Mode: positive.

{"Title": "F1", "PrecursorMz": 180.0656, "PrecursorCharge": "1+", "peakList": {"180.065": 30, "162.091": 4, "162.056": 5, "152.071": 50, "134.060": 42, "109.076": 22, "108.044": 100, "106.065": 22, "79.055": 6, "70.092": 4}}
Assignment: Composition C9H10NO3+; not identified further. RT = 73 s.
Possible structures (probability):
- 2-[2-formyl-5-(hydroxymethyl)pyrrol-1-yl]propanoic acid, CC(C(=O)O)n1c(C=O)ccc1CO as [M+H-H2O]+ (in silico) (0.17)
- CC1C(=O)OCc2ccc(C=O)n21 as [M+H]+ (0.04)
- none of these (0.79)

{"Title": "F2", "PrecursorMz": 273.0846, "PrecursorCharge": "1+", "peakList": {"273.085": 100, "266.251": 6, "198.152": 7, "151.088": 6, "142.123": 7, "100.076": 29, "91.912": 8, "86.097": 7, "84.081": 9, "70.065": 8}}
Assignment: Composition C12H14N2NaO4+; not identified further. Another ion of the same compound would help confirm this. RT = 77 s

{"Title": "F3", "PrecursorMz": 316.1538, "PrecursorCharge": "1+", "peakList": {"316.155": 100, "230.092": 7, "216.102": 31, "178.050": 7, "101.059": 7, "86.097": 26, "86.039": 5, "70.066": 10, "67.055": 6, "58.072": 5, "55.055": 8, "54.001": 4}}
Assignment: Ion formula probably C18H22NO4+. RT = 80 s

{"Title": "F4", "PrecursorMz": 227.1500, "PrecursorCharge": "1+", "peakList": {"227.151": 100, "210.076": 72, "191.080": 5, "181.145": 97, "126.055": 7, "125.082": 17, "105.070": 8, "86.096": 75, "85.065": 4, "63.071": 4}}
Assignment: C10H19N4O2+; most likely C10H18N4O2 as [M+H]+. No structure assigned. RT = 82 s.
Possible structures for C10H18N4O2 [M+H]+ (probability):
- CC(C)CC(NCc1cn(C)nn1)C(=O)O (0.32)
- CC(C)CC(NCc1ncnn1C)C(=O)O (0.03)
- none of these (0.65)

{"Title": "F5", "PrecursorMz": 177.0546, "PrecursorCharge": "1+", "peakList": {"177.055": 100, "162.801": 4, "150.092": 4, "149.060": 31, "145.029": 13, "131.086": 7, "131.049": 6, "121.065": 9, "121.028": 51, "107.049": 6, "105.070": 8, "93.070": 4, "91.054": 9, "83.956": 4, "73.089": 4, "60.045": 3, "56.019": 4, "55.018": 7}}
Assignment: Composition C10H9O3+; not identified further. RT = 87 s

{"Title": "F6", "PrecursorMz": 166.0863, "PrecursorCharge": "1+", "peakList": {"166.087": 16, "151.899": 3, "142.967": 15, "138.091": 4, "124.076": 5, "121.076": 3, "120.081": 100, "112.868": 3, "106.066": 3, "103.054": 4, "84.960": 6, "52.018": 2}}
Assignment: C9H12NO2+; most likely C9H11NO2 as [M+H]+. No structure assigned. RT = 88 s.
Possible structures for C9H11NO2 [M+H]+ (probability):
- Phenylalanine, NC(Cc1ccccc1)C(=O)O (0.44)
- none of these (0.56)

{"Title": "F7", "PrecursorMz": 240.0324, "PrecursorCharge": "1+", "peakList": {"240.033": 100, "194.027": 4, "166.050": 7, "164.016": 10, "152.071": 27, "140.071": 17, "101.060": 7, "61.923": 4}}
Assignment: C10H10NO4S+; most likely C10H9NO4S as [M+H]+. No structure assigned. RT = 95 s

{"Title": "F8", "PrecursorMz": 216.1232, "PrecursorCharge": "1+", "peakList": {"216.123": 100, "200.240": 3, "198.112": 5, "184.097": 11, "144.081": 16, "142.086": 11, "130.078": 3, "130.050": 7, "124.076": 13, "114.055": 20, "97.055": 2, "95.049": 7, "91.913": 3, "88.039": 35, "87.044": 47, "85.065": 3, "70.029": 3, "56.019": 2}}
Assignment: Composition C10H18NO4+; not identified further. RT = 98 s

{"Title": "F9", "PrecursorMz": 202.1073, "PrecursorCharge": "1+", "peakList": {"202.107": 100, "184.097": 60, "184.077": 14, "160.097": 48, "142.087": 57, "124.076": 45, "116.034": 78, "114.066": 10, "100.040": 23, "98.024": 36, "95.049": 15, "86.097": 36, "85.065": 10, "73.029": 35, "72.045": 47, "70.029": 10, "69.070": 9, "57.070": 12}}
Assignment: C9H17NO5, seen as [M+H-H2O]+. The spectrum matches pantothenic acid, CC(C)(CO)C(O)C(=O)NCCC(=O)O (MSI level 2). Stereochemistry is not determined. RT = 99 s

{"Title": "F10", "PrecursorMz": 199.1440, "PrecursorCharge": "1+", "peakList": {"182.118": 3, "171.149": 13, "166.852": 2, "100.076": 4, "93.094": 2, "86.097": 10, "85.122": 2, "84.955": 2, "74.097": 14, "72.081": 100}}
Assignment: Composition C10H19N2O2+; not identified further. RT = 109 s

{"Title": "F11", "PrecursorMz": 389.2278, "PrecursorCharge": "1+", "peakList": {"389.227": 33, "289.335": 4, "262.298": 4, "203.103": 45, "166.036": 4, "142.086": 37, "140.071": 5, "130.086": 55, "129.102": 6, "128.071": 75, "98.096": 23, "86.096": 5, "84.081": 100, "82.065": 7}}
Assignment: C18H33N2O7+; most likely C18H32N2O7 as [M+H]+. No structure assigned. RT = 113 s

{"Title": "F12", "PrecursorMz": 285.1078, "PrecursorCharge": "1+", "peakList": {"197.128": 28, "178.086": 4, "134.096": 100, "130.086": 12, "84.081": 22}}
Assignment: Level 4: C12H16N2O6 | [M+H]+. RT = 113 s

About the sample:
Organism or sample type: Mus musculus
Instrument: Q Exactive
Study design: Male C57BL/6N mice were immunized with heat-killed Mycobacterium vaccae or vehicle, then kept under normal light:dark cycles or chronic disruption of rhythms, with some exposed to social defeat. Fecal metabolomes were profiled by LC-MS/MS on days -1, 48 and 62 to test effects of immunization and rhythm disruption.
Latitude and longitude as deposited: 40.10 N, 107.25 W
Time: day 48
Method: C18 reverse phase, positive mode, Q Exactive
Setting: chronic disruption of rhythms
Treatment: vehicle (borate-buffered saline)
Social defeat: SHC
Strain: C57BL/6N
Material: feces
Dataset: ONR Primary - Stool
MassIVE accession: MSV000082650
